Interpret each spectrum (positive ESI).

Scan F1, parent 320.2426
145.0868 999 <C7H13O3+>
303.2123 830
89.0236 219 <C3H5O3+>
304.2196 160
201.1447 146
219.1498 90
247.1373 86
247.1579 65
202.1370 64
133.1062 62
165.1283 55 <C11H17O+>
99.0106 53
89.0060 51
172.1253 50
220.1600 50
247.1066 50
305.0551 47
145.0336 45
146.0899 44
211.0485 44
261.1821 44
115.8970 43
-> Ion formula C16H34NO5+; adduct and structure open. This ion alone may not settle the call. Retention time: 6.7 min.

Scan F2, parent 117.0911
117.0914 999 <C6H13O2+ precursor>
89.0604 101 <C4H9O2+>
87.0440 21 <C4H7O2+>
75.0450 21 <C3H7O2+>
83.0505 10 <C5H7O+>
99.0832 10
82.0739 8
90.0613 6
-> C6H13O2+; most likely C6H12O2 as [M+H]+. No structure assigned. Likely class: Fatty Acyls. Retention time: 3.4 min.
Possible structures for C6H12O2 [M+H]+ (probability): hexanoate, CCCCCC(=O)O, p=37%; 4-Methylvaleric acid, CC(C)CCC(=O)O, p=7%; 2-Methylvaleric Acid, CCCC(C)C(=O)O, p=4%; 2,2-dimethylbutyric acid, CCC(C)(C)C(=O)O, p=3%; 2-ethylbutyric acid, CCC(CC)C(=O)O, p=3%; something else, p=46%

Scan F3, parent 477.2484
163.0751 999 <C10H11O2+>
239.1266 961 <C13H19O4+>
117.0905 155 <C6H13O2+>
240.1315 135
105.0334 131 <C7H5O+>
164.0773 67
241.1371 38
239.1770 37
123.0432 27
261.1121 25
118.0801 24
261.0899 24
455.1696 20
-> Ion formula C26H37O8+; adduct and structure open. Likely class: Benzene and substituted derivatives. Retention time: 4.1 min.

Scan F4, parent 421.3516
421.3514 999 <C23H49O6+ precursor>
239.1486 640 <C10H23O6+>
133.0858 180
177.1097 138
89.0603 84
195.1211 75 <C8H19O5+>
271.2590 56
240.1576 47
183.2072 41
85.1024 37 <C6H13+>
127.1514 30
97.1042 29
221.1396 26
240.1268 23
135.1057 22
125.1338 22
134.0922 19
113.1254 17
316.3029 15
152.1024 14
99.0977 13
-> C23H49O6+; most likely C23H48O6 as [M+H]+. No structure assigned. Likely class: Organooxygen compounds. Retention time: 6.6 min.
Possible structures for C23H48O6 [M+H]+ (probability): 2-[2-[2-[2-(2-tridecoxyethoxy)ethoxy]ethoxy]ethoxy]ethanol, CCCCCCCCCCCCCOCCOCCOCCOCCOCCO, p=46%; CC(C)CC(C)CC(C)CC(C)COCCOCCOCCOCCOCCO, p=4%; CC(C)CC(C)CCCC(C)CCOCCOCCOCCOCCOCCO, p=3%; something else, p=47%

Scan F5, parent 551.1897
149.0591 999 <C9H9O2+>
193.0855 710 <C11H13O3+>
341.1051 212 <C19H17O6+>
150.0657 109
388.3055 81
105.0347 80 <C7H5O+>
341.0544 50
342.0998 49
194.0935 46
549.3922 35
149.0136 34
389.3120 31
548.3666 30
365.1336 28
337.1046 27
342.0639 24
549.3506 24
321.2381 23
106.0411 23
338.1076 23
549.3071 21
195.0876 21
-> C30H31O10+; most likely C30H30O10 as [M+H]+. No structure assigned. Likely class: Benzene and substituted derivatives. Retention time: 6.0 min.
Possible structures for C30H30O10 [M+H]+ (probability): O=C(OCCOCCOC(=O)c1ccccc1C(=O)OCCOCCOC(=O)c1ccccc1)c1ccccc1 (in silico), p=22%; something else, p=78%

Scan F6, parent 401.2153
187.0237 999 <C7H7O6+>
271.0842 958 <C12H15O7+>
215.0171 744 <C8H7O7+>
169.0120 436 <C7H5O5+>
243.0855 329 <C11H15O6+>
299.1498 274 <C15H23O6+>
141.0166 273 <C6H5O4+>
272.0880 208
159.0282 203 <C6H7O5+>
271.0391 141
197.0109 120
327.1473 120 <C16H23O7+>
399.2473 116
188.0245 100
142.0199 99
177.1120 82 <C8H17O4+>
123.0074 81
399.2870 81
289.0870 68
300.1466 67
89.0539 61
345.1546 60 <C16H25O8+>
-> C20H33O8+; most likely C20H32O8 as [M+H]+. No structure assigned. Likely class: Carboxylic acids and derivatives. Retention time: 6.3 min.

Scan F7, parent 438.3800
421.3501 999 <C23H49O6+>
422.3532 298
438.3757 263 <C23H52NO6+ precursor>
239.1509 252 <C10H23O6+>
133.0853 114
195.1197 44
221.1408 44
89.0606 41
177.1225 39
183.2149 34
378.3173 33
423.3220 30
291.2765 29
99.1126 28
85.0917 26
240.1515 26
423.3959 25
423.4651 24
239.0952 24
152.0391 22
107.0885 22
367.1061 21
-> C23H52NO6+; most likely C23H48O6 as [M+NH4]+. No structure assigned. Likely class: Organooxygen compounds. Retention time: 6.7 min.
Possible structures for C23H48O6 [M+NH4]+ (probability): 2-[2-[2-[2-(2-tridecoxyethoxy)ethoxy]ethoxy]ethoxy]ethanol, CCCCCCCCCCCCCOCCOCCOCCOCCOCCO, p=37%; CCCCCCCCCCC(C)COCCOCCOCCOCCOCCO (in silico), p=3%; something else, p=60%

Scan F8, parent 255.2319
237.2230 999 <C16H29O+>
219.2091 930 <C16H27+>
255.2308 876 <C16H31O2+ precursor>
125.1003 354
123.1177 329 <C9H15+>
97.1022 284 <C7H13+>
111.0836 262
167.1383 259
238.2178 247
185.1584 245
171.1364 210 <C10H19O2+>
157.1033 205
139.1116 197 <C9H15O+>
153.1239 195
95.0820 192
115.0772 179 <C6H11O2+>
135.1209 176
219.1730 176
149.1291 143
135.1073 142
181.1632 142
220.2189 121
-> Ion formula C16H31O2+; adduct and structure open. Retention time: 7.1 min.

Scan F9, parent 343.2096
183.0992 999 <C8H16NaO3+>
163.0765 446 <C10H11O2+>
184.1055 130
181.0804 83
164.0838 55
105.0350 40 <C7H5O+>
183.0295 26
172.0419 23
199.0875 20
182.9949 20
-> Ion formula C16H32NaO6+; adduct and structure open. Retention time: 1.5 min.

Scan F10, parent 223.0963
177.0551 999 <C10H9O3+>
149.0244 413 <C8H5O3+>
178.0599 149
223.0963 81 <C12H15O4+ precursor>
150.0235 50
101.0599 28
-> [M+H]+, C12H14O4, CCOC(=O)c1ccccc1C(=O)OCC, Diethyl phthalate [level 2]. Compound class: Benzene and substituted derivatives. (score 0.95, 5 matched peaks). Retention time: 4.7 min.

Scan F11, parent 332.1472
149.0606 999 <C9H9O2+>
167.0715 137 <C9H11O3+>
137.0550 121
315.1266 99
163.0755 96 <C10H11O2+>
150.0664 90
171.0993 69
105.0344 64 <C7H5O+>
313.1136 62
183.0989 61
221.1202 61
313.1613 61
137.0405 56
185.0836 56
160.9864 55
316.1294 55
167.0550 52
235.0125 51
261.0149 50
165.0538 48 <C9H9O3+>
212.1317 48
239.2425 48
-> Ion formula C18H22NO5+; adduct and structure open. Retention time: 2.2 min.

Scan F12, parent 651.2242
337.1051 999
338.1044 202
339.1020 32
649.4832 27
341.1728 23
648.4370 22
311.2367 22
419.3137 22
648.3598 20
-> Ion formula C36H36NaO10+; adduct and structure open. Retention time: 8.1 min.

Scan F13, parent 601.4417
411.3604 999
601.4474 570
317.1705 474
412.3683 243
413.3610 68
318.1577 66 <C20H20N3O+>
599.4771 61
319.1842 56
412.2717 54 <C25H35FN3O+>
319.1363 44
281.2471 41
318.1868 40
599.4275 37
275.1937 32
243.1893 29
297.2834 29
186.1168 28
306.1586 26
411.1856 26
319.2289 26
558.4246 24
580.4754 24
-> Ion C34H55F2N6O+; neutral C34H54F2N6O, RDBE 10; structure open. Retention time: 9.1 min.

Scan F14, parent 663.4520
663.4509 999 <C42H64O4P+ precursor>
495.2645 553 <C30H40O4P+>
551.3242 335 <C34H48O4P+>
383.1440 292 <C22H24O4P+>
607.3942 226 <C38H56O4P+>
327.0733 217
439.1994 214 <C26H32O4P+>
496.2682 189
440.2079 158
608.3914 121
552.3307 117
661.4666 72
384.1386 71
495.1939 64
337.1037 51
251.0423 51
661.4088 46
423.3570 42
607.3048 42
328.0777 41
496.1902 38
497.2525 35
-> [M+H]+ of C42H63O4P. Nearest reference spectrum Tris(2,4-di-tert-butylphenyl)phosphate, CC(C)(C)c1ccc(OP(=O)(Oc2ccc(C(C)(C)C)cc2C(C)(C)C)Oc2ccc(C(C)(C)C)cc2C(C)(C)C)c(C(C)(C)C)c1; the fit is partial, so an isomer is as likely. Belongs to Organic phosphoric acids and derivatives. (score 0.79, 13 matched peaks). Retention time: 8.6 min.

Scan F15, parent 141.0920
95.0857 999 <C7H11+>
141.0921 733 <C8H13O2+ precursor>
123.0819 331 <C8H11O+>
96.0901 68
113.0998 44
95.0537 39
93.0707 32
95.0316 30
94.0690 29
91.0208 28
123.0529 27
96.0745 26
124.0738 26
-> C8H13O2+; most likely C8H12O2 as [M+H]+. No structure assigned. Retention time: 3.6 min.

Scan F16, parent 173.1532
173.1531 999 <C10H21O2+ precursor>
103.0755 123 <C5H11O2+>
89.0584 86
95.0878 79
75.0459 36 <C3H7O2+>
85.0154 29
117.0898 25 <C6H13O2+>
111.0824 21
85.0943 21
150.0190 19
155.0907 18
153.1276 16
145.1259 16
115.0754 13 <C6H11O2+>
137.0574 13
156.1125 13
146.1367 9
-> C10H21O2+; most likely C10H20O2 as [M+H]+. No structure assigned. Retention time: 5.5 min.
Possible structures for C10H20O2 [M+H]+ (probability): Methyl nonanoate, CCCCCCCCC(=O)OC, p=39%; Capric acid, CCCCCCCCCC(=O)O, p=29%; methyl 5,6-dimethylheptanoate, COC(=O)CCCC(C)C(C)C, p=4%; something else, p=28%

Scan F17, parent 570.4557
570.4569 999 <C29H64NO9+ precursor>
553.4274 208 <C29H61O9+>
133.0878 103
554.4339 98
177.1154 66
371.2253 51 <C16H35O9+>
89.0599 48 <C4H9O2+>
315.2962 21
134.0892 20
265.1628 20 <C12H25O6+>
509.3944 19
555.4353 15
567.3732 15
221.1343 15 <C17H17+>
117.0909 14 <C6H13O2+>
568.4083 14
315.2780 13
133.0545 12
283.1767 12 <C12H27O7+>
327.2141 12
175.0973 12 <C8H15O4+>
178.1189 11
-> Ion formula C29H64NO9+; adduct and structure open. Likely class: Organooxygen compounds. Retention time: 6.5 min.

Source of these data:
Source given for the study: environmental samples
Mass spectrometer: maXis
Sample metadata: treatment: cadaver decomposition; material: soil swab near human cadaver; setting: semi-arid steppe facility; method: reverse phase C18, positive ESI, maXis II
Study: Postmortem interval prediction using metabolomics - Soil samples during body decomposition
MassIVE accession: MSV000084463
